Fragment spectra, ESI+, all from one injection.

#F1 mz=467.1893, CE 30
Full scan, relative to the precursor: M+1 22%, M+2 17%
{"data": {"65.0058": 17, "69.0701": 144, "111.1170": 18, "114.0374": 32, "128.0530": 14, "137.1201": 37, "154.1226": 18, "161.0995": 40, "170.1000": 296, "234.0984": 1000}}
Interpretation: No confident match or formula. Retention 62 s.

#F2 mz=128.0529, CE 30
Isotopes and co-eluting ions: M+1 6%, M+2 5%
{"data": {"67.0544": 14, "69.0700": [943, "C5H9+ loss of CHNS"], "71.9904": [175, "C2H2NS+ loss of C4H8"], "83.0859": 10, "84.0809": 31, "86.0963": 11, "94.0652": 29, "95.0733": 11, "111.0264": 27, "128.0529": [1000, "C6H10NS+ precursor"]}}
Interpretation: Composition C6H10NS+; not identified further. Class: Isothiocyanates. Confidence 1.00. Retention 65 s.

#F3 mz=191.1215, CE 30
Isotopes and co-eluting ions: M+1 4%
{"data": {"61.0112": [89, "C2H5S+"], "65.0059": [81, "CH5OS+"], "67.0544": [450, "C5H7+"], "87.0263": [120, "C4H7S+"], "98.0597": [90, "C5H8NO+ loss of C3H11NS"], "101.0421": [72, "C5H9S+ loss of C3H10N2O"], "109.1013": [470, "C8H13+ loss of H6N2OS"], "129.0368": 98, "146.0639": [1000, "C6H12NOS+ loss of C2H7N"], "186.2035": 51}}
Interpretation: Composition C8H19N2OS+; not identified further. Another ion of the same compound would help confirm this. Confidence 0.97. Retention 73 s.

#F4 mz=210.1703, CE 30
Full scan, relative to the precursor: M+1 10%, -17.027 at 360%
{"data": {"59.0494": [1000, "C3H7O+"], "87.0441": [127, "C4H7O2+"], "89.0595": [82, "C4H9O2+"], "95.0491": [114, "C6H7O+"], "99.0679": 253, "105.0446": 43, "107.0704": [290, "C4H11O3+"], "117.0910": [252, "C6H13O2+ loss of C3H11NO2"], "141.0005": 219, "193.1432": [104, "C9H21O4+ loss of NH3"]}}
Interpretation: Composition C9H24NO4+; not identified further. Confidence 0.99. Retention 70 s.

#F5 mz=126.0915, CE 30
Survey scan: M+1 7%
{"data": {"55.0546": [106, "C4H7+ loss of C3H5NO"], "70.0653": [24, "C4H8N+ loss of C3H4O"], "81.0700": [123, "C6H9+ loss of CH3NO"], "83.0857": [57, "C6H11+ loss of HNCO"], "97.0524": 46, "98.0604": [59, "C5H8NO+ loss of C2H4"], "98.0968": [44, "C6H12N+ loss of CO"], "108.0808": [87, "C7H10N+ loss of H2O"], "109.0649": [159, "C7H9O+ loss of NH3"], "126.0915": [1000, "C7H12NO+ precursor"]}}
Interpretation: Composition C7H12NO+; not identified further. Confidence 1.00. Retention 72 s.

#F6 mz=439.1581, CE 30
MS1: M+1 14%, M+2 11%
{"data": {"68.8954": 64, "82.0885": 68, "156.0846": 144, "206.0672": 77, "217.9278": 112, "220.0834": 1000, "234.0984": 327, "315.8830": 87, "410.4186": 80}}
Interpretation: Unknown. Retention 64 s.

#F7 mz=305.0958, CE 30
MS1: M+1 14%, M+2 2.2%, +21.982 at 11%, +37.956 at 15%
{"data": {"55.0546": [53, "C4H7+"], "71.9904": [68, "C2H2NS+"], "114.0373": [1000, "C5H8NS+"], "146.0602": [207, "C9H8NO+"], "174.0553": 31}}
Interpretation: C15H17N2O3S+; most likely C15H16N2O3S as [M+H]+. No structure assigned. Confidence 0.95. Retention 61 s.
Chance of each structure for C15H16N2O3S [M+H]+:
- O=C(Cc1c[nH]c2ccc(O)cc12)OCCCCN=C=S (in silico) (0.15)
- other (0.85)

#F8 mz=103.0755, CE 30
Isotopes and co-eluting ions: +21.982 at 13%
{"data": {"59.0495": [1000, "C3H7O+ loss of C2H4O"], "61.0111": 86, "74.0965": 16, "75.0999": 20, "103.0756": [125, "C5H11O2+ precursor"]}}
Interpretation: Composition C5H11O2+; not identified further. Confidence 1.00. Retention 70 s.
Chance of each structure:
- 2,4-Dimethyl-1,3-dioxolane, CC1COC(C)O1 as [M+H]+ (0.17)
- 2,2-dimethyl-1,3-dioxolane, CC1(C)OCCO1 as [M+H]+ (0.04)
- 2-(2-Methoxyethoxy)ethanol, COCCOCCO as [M+H-H2O]+ (0.03)
- other (0.76)

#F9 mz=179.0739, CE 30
{"data": {"55.0546": [199, "C4H7+"], "56.0578": 21, "73.0649": [136, "C4H9O+"], "83.0491": 25, "114.0373": 42, "115.0411": 116, "115.0755": [664, "C6H11O2+ loss of CH4OS"], "119.0527": [418, "C5H11OS+ loss of C2H4O2"], "120.0563": 19, "147.0475": [1000, "C6H11O2S+ loss of CH4O"]}}
Interpretation: C7H15O3S+; most likely C7H14O3S as [M+H]+. No structure assigned. Confidence 0.99. Retention 73 s.
Chance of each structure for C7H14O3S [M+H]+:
- methyl 5-methylsulfinylpentanoate, COC(=O)CCCCS(C)=O (0.43)
- other (0.57)

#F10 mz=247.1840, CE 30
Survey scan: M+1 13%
{"data": {"59.0494": 16, "65.0056": 17, "93.0700": 24, "115.0756": 11, "121.1013": 18, "138.1279": [97, "C9H16N+"], "202.1262": [1000, "C10H20NOS+ loss of C2H7N"], "217.0492": 13}}
Interpretation: Composition C12H27N2OS+; not identified further. Confidence 0.97. Retention 65 s.

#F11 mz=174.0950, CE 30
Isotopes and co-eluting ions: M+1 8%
{"data": {"65.0058": [138, "CH5OS+"], "67.0544": [56, "C5H7+"], "68.0496": 20, "69.0700": [138, "C5H9+"], "81.0700": [58, "C6H9+ loss of C2H7NOS"], "83.0856": [76, "C6H11+ loss of C2H5NOS"], "91.0543": 24, "93.0700": [186, "C7H9+ loss of CH7NOS"], "110.0965": [675, "C7H12N+ loss of CH4OS"], "174.0948": [1000, "C8H16NOS+ precursor"]}}
Interpretation: Composition C8H16NOS+; not identified further. Confidence 1.00. Retention 68 s.

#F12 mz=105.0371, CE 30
{"data": {"62.9902": [168, "CH3OS+ loss of C3H6"], "77.0056": [288, "C2H5OS+ loss of C2H4"], "100.8633": 25, "105.0371": [1000, "C4H9OS+ precursor"]}}
Interpretation: Composition C4H9OS+; not identified further. May be an in-source fragment. Confidence 1.00. Retention 68 s.

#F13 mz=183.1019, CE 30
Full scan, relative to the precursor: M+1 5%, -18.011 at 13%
{"data": {"81.0700": [237, "C6H9+"], "95.0857": [395, "C7H11+ loss of C3H4O3"], "99.0442": [1000, "C5H7O2+ loss of C5H8O"], "123.0807": [478, "C8H11O+ loss of C2H4O2"], "125.0600": [461, "C7H9O2+ loss of C3H6O"], "127.0756": [220, "C7H11O2+ loss of C3H4O"], "137.0963": [341, "C9H13O+ loss of CH2O2"], "155.1069": [372, "C9H15O2+ loss of CO"], "165.0911": [539, "C10H13O2+ loss of H2O"], "183.1017": [835, "C10H15O3+ precursor"]}}
Interpretation: Composition C10H15O3+; not identified further. Confidence 1.00. Retention 64 s.

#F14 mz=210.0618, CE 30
{"data": {"55.0545": [50, "C4H7+"], "95.0492": 25, "98.0601": 23, "104.0164": 35, "114.0373": [1000, "C5H8NS+ loss of C2H8O2S"], "119.0525": [104, "C5H11OS+ loss of C2H5NOS"], "141.0006": 55, "146.0635": [796, "C6H12NOS+ loss of CH4OS"], "178.0356": [522, "C6H12NOS2+ loss of CH4O"], "210.0604": [32, "C7H16NO2S2+ precursor"]}}
Interpretation: C7H16NO2S2+; most likely C7H15NO2S2 as [M+H]+. No structure assigned. Confidence 0.95. Retention 75 s.

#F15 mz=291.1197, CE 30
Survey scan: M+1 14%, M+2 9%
{"data": {"55.0547": 36, "61.0109": [73, "C2H5S+"], "75.0263": 22, "81.0337": 27, "82.0652": 32, "87.0264": [131, "C4H7S+"], "98.0604": [95, "C5H8NO+"], "101.0421": [126, "C5H9S+"], "129.0368": [120, "C6H9OS+"], "146.0636": [1000, "C6H12NOS+"]}}
Interpretation: Composition C12H23N2O2S2+; not identified further. Confidence 0.97. Retention 73 s.

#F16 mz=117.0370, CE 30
{"data": {"55.0546": [300, "C4H7+ loss of CH2OS"], "57.0700": 17, "59.0494": [93, "C3H7O+ loss of C2H2S"], "61.0110": [20, "C2H5S+ loss of C3H4O"], "69.0336": [35, "C4H5O+ loss of CH4S"], "73.0108": 18, "75.0261": [25, "C3H7S+ loss of C2H2O"], "89.0420": [487, "C4H9S+ loss of CO"], "99.0264": [22, "C5H7S+ loss of H2O"], "117.0370": [1000, "C5H9OS+ precursor"]}}
Interpretation: Composition C5H9OS+; not identified further. Confidence 1.00. Retention 75 s.

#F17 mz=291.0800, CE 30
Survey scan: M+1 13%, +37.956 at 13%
{"data": {"71.9903": 10, "100.0217": 28, "146.0602": [1000, "C9H8NO+"], "174.0551": [231, "C10H8NO2+"], "291.0804": [36, "C14H15N2O3S+ precursor"]}}
Interpretation: C14H15N2O3S+; most likely C14H14N2O3S as [M+H]+. No structure assigned. Confidence 0.98. Retention 61 s.

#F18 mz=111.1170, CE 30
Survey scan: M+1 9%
{"data": {"55.0295": 27, "55.0547": [289, "C4H7+ loss of C4H8"], "67.0545": 31, "69.0701": [1000, "C5H9+ loss of C3H6"], "70.0653": 142, "83.0602": 20, "83.0855": 22, "84.0808": 36, "94.0650": 25, "96.0685": 35}}
Interpretation: Level 4: C8H15+. Retention 68 s.

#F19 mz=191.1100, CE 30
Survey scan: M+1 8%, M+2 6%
{"data": {"55.0546": [42, "C4H7+"], "57.0338": [26, "C3H5O+"], "59.0495": [54, "C3H7O+"], "65.0058": [106, "CH5OS+"], "67.0544": [520, "C5H7+"], "81.0700": [59, "C6H9+"], "83.0856": [76, "C6H11+"], "85.0649": [26, "C5H9O+"], "109.1013": [473, "C8H13+ loss of CH6O2S"], "191.1101": [1000, "C9H19O2S+ precursor"]}}
Interpretation: Composition C9H19O2S+; not identified further. Confidence 0.99. Retention 67 s.

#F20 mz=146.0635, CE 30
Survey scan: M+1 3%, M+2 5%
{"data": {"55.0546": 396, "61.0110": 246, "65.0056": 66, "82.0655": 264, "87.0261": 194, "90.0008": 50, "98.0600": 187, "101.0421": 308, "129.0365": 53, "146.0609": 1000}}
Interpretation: Not annotated. Retention 61 s.

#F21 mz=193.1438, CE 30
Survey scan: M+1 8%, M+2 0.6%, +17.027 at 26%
{"data": {"57.0339": [61, "C3H5O+"], "59.0495": [1000, "C3H7O+"], "67.0545": 11, "69.0701": [46, "C5H9+"], "70.0733": 14, "117.0913": [45, "C6H13O2+ loss of C3H8O2"], "129.0565": 17, "133.0685": 14, "161.0632": 67}}
Interpretation: C9H21O4+; most likely C9H20O4 as [M+H]+. No structure assigned. Class: Organooxygen compounds. Confidence 0.95. Retention 70 s.
Chance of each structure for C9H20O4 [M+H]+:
- 2-[2-(2-hydroxypropoxy)propoxy]propan-1-ol, CC(O)COC(C)COC(C)CO (0.34)
- 3-[3-(3-hydroxypropoxy)propoxy]propan-1-ol, OCCCOCCCOCCCO (0.28)
- 1-[2-(2-hydroxypropoxy)propoxy]propan-2-ol, CC(O)COCC(C)OCC(C)O (0.05)
- other (0.33)

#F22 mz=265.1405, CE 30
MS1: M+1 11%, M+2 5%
{"data": {"55.0547": [55, "C4H7+"], "95.0859": 19, "97.1015": [68, "C7H13+"], "115.0755": 16, "123.1048": 23, "147.0843": 28, "156.0843": [236, "C8H14NS+"], "216.1361": 57, "220.0828": [1000, "C9H18NOS2+ loss of C2H7N"], "265.1408": [21, "C11H25N2OS2+ precursor"]}}
Interpretation: Composition C11H25N2OS2+; not identified further. Another ion of the same compound would help confirm this. Confidence 0.93. Retention 64 s.

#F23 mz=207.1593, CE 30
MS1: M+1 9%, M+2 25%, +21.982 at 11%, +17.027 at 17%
{"data": {"57.0339": 13, "59.0495": [82, "C3H7O+"], "73.0649": [1000, "C4H9O+"], "131.1067": 37}}
Interpretation: C10H23O4+; most likely C10H22O4 as [M+H]+. No structure assigned. Class: Organooxygen compounds. Confidence 0.99. Retention 60 s.
Chance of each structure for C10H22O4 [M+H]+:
- COCC(C)OCC(C)OCC(C)O (0.44)
- 2-[2-(2-methoxypropoxy)propoxy]propan-1-ol, COC(C)COC(C)COC(C)CO (0.04)
- other (0.52)

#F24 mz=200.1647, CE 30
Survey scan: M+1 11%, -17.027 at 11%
{"data": {"67.0544": [439, "C5H7+"], "69.0700": [205, "C5H9+"], "71.0493": [264, "C4H7O+"], "81.0700": [1000, "C6H9+"], "85.0649": [648, "C5H9O+"], "95.0857": [974, "C7H11+"], "147.1170": [601, "C11H15+ loss of 2 H2O + NH3"], "165.1276": [548, "C11H17O+ loss of H2O + NH3"], "183.1382": [297, "C11H19O2+ loss of NH3"], "200.1652": [204, "C11H22NO2+ precursor"]}}
Interpretation: Composition C11H22NO2+; not identified further. Confidence 0.96. Retention 64 s.

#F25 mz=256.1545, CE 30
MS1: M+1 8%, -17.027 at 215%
{"data": {"95.0856": 39, "109.1009": [47, "C8H13+"], "137.0966": [63, "C9H13O+"], "161.0967": [207, "C11H13O+ loss of C2H9NO3"], "193.1223": [41, "C12H17O2+ loss of CH5NO2"], "196.1415": 40, "203.1068": [292, "C13H15O2+ loss of 2 H2O + NH3"], "221.1178": [542, "C13H17O3+ loss of H2O + NH3"], "239.1279": [1000, "C13H19O4+ loss of NH3"], "239.1483": 39}}
Interpretation: Composition C13H22NO4+; not identified further. Confidence 1.00. Retention 64 s.

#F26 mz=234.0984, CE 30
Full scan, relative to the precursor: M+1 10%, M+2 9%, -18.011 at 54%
{"data": {"55.0545": [65, "C4H7+"], "65.0057": [83, "CH5OS+"], "69.0699": [648, "C5H9+"], "114.0372": [149, "C5H8NS+"], "128.0528": [59, "C6H10NS+"], "136.1121": [56, "C9H14N+ loss of CH6OS2"], "137.1199": 172, "161.0994": [107, "C8H17OS+ loss of C2H3NS"], "170.0997": [859, "C9H16NS+ loss of CH4OS"], "234.0981": [1000, "C10H20NOS2+ precursor"]}}
Interpretation: Composition C10H20NOS2+; not identified further. Confidence 1.00. Retention 61 s.

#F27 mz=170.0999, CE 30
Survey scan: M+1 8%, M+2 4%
{"data": {"55.0546": [16, "C4H7+"], "69.0700": [79, "C5H9+"], "83.0856": [14, "C6H11+ loss of C3H5NS"], "97.1012": [19, "C7H13+ loss of C2H3NS"], "107.0856": [17, "C8H11+ loss of CH5NS"], "114.0373": [30, "C5H8NS+ loss of C4H8"], "125.0961": 20, "128.0528": [15, "C6H10NS+ loss of C3H6"], "137.1200": 40, "170.0998": [1000, "C9H16NS+ precursor"]}}
Interpretation: Composition C9H16NS+; not identified further. May be an in-source fragment. Confidence 0.96. Possibly an in-source product of F26. Retention 62 s.

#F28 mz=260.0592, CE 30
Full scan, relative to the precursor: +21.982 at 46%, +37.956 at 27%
{"data": {"70.0652": 23, "88.0756": 36, "125.8571": 23, "160.0171": 24, "168.0657": [1000, "C8H10NO3+ loss of C2H4O2S"], "202.0529": 30, "214.0535": [707, "C9H12NO3S+ loss of CH2O2"], "216.0326": [214, "C8H10NO4S+ loss of C2H4O"], "232.0641": [95, "C9H14NO4S+ loss of CO"], "260.0589": [387, "C10H14NO5S+ precursor"]}}
Interpretation: Composition C10H14NO5S+; not identified further. Class: Carboxylic acids and derivatives. Confidence 0.98. Retention 71 s.

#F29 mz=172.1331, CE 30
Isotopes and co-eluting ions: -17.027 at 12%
{"data": {"59.0495": [43, "C3H7O+"], "67.0544": [454, "C5H7+"], "81.0699": [45, "C6H9+ loss of C3H9NO2"], "83.0856": [59, "C6H11+ loss of C3H7NO2"], "95.0856": [47, "C7H11+ loss of C2H7NO2"], "109.1013": [1000, "C8H13+ loss of CH5NO2"], "111.0806": [43, "C7H11O+ loss of C2H7NO"], "119.0859": [69, "C9H11+ loss of 2 H2O + NH3"], "137.0963": [51, "C9H13O+ loss of H2O + NH3"], "155.1068": [122, "C9H15O2+ loss of NH3"]}}
Interpretation: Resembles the [M+H]+ spectrum of FA 9:2 (m/z 155.1067); the precursor differs by +H3N. 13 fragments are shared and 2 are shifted. That gives C9H18NO2+. Suggests ammonia added, most simply the ammonium adduct of the same compound. The formula is firmer than the structure. Retention 68 s.

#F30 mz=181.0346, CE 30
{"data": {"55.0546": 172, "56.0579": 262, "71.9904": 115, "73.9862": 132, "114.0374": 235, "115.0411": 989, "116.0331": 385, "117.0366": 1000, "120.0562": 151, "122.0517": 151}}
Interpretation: Not annotated. Retention 67 s.

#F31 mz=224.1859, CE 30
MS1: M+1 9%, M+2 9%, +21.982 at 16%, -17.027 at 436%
{"data": {"57.0340": 20, "59.0495": [99, "C3H7O+"], "73.0649": [1000, "C4H9O+"], "117.0910": 29, "131.1068": [208, "C7H15O2+ loss of C3H11NO2"], "155.9752": 15, "177.9562": 11, "200.9725": 18, "207.1592": [71, "C10H23O4+ loss of NH3"]}}
Interpretation: C10H26NO4+; most likely C10H22O4 as [M+NH4]+. No structure assigned. Confidence 0.98. Retention 60 s.
Chance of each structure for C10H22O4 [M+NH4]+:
- COCC(C)OCC(C)OCC(C)O (0.25)
- other (0.75)

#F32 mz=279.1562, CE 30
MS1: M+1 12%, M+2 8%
{"data": {"69.0700": [116, "C5H9+"], "111.1168": 21, "114.0374": 32, "137.1198": 31, "161.0998": 31, "170.0999": [272, "C9H16NS+"], "201.0464": 29, "213.2622": 27, "219.0572": 90, "234.0983": [1000, "C10H20NOS2+ loss of C2H7N"]}}
Interpretation: Level 4: C12H26N2OS2 | [M+H]+. Retention 62 s.

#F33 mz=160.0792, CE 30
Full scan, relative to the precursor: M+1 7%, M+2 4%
{"data": {"61.0109": [153, "C2H5S+ loss of C5H9NO"], "65.0058": [218, "CH5OS+ loss of C6H9N"], "67.0544": [305, "C5H7+ loss of C2H7NOS"], "69.0700": [330, "C5H9+ loss of C2H5NOS"], "70.0653": [65, "C4H8N+ loss of C3H6OS"], "79.0543": [117, "C6H7+ loss of CH7NOS"], "95.0492": [114, "C6H7O+ loss of CH7NS"], "96.0808": [1000, "C6H10N+ loss of CH4OS"], "115.0577": [173, "C6H11S+ loss of CH3NO"], "160.0791": [773, "C7H14NOS+ precursor"]}}
Interpretation: Composition C7H14NOS+; not identified further. Confidence 0.98. Retention 70 s.

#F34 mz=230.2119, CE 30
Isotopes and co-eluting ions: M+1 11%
{"data": {"69.0701": [368, "C5H9+"], "81.0702": [298, "C6H9+"], "83.0856": [387, "C6H11+"], "95.0856": [333, "C7H11+"], "97.1014": [499, "C7H13+"], "121.1013": [366, "C9H13+"], "177.1640": [1000, "C13H21+ loss of 2 H2O + NH3"], "195.1745": [775, "C13H23O+ loss of H2O + NH3"], "212.2011": [403, "C13H26NO+ loss of H2O"], "230.2117": [279, "C13H28NO2+ precursor"]}}
Interpretation: Composition C13H28NO2+; not identified further. Confidence 0.99. Retention 69 s.

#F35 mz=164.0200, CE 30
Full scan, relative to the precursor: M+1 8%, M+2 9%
{"data": {"62.9902": [67, "CH3OS+"], "71.9904": 15, "75.0264": 13, "76.0217": 38, "77.0057": [76, "C2H5OS+ loss of C3H5NS"], "87.0266": 12, "100.0216": 21, "104.0531": 25, "105.0370": [1000, "C4H9OS+ loss of CHNS"], "164.0199": [54, "C5H10NOS2+ precursor"]}}
Interpretation: Composition C5H10NOS2+; not identified further. Class: Sulfoxides. Confidence 1.00. Retention 67 s.

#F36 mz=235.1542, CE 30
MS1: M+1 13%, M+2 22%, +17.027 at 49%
{"data": {"59.0495": [86, "C3H7O+"], "89.0599": 24, "101.0599": [1000, "C5H9O2+"], "120.1558": 14, "133.1012": 15, "138.0502": 13, "193.9886": 17, "217.0600": 24, "217.1588": 27, "218.1148": 16}}
Interpretation: C11H23O5+; most likely C11H22O5 as [M+H]+. No structure assigned. Confidence 0.97. Retention 60 s.

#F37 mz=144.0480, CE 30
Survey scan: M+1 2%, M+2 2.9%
{"data": {"53.0390": [74, "C4H5+ loss of C2H5NOS"], "65.0059": [31, "CH5OS+ loss of C5H5N"], "80.0496": [97, "C5H6N+ loss of CH4OS"], "82.0653": 8, "87.0264": [333, "C4H7S+ loss of C2H3NO"], "89.0057": [24, "C3H5OS+ loss of C3H5N"], "104.0292": 189, "127.0450": 32, "129.0242": 14, "144.0479": [1000, "C6H10NOS+ precursor"]}}
Interpretation: Composition C6H10NOS+; not identified further. Confidence 0.99. Retention 68 s.

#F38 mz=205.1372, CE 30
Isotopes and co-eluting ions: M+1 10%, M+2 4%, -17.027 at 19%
{"data": {"61.0110": 12, "65.0058": 11, "67.0545": [45, "C5H7+"], "69.0701": 26, "88.0758": [42, "C4H10NO+"], "95.0492": 25, "96.0808": [66, "C6H10N+"], "115.0579": [51, "C6H11S+ loss of C3H10N2O"], "130.0322": 72, "160.0792": [1000, "C7H14NOS+ loss of C2H7N"]}}
Interpretation: Ion formula probably C9H21N2OS+. Confidence 0.83. Retention 71 s.

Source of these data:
Sample origin: Arabidopsis thaliana
MS platform: Thermo Q Exactive HF hybrid Orbitrap
Method: HILIC amide, positive mode
Material: plant tissue
Data set: Arabidopsis Nit1 knockout metabolomics
Repository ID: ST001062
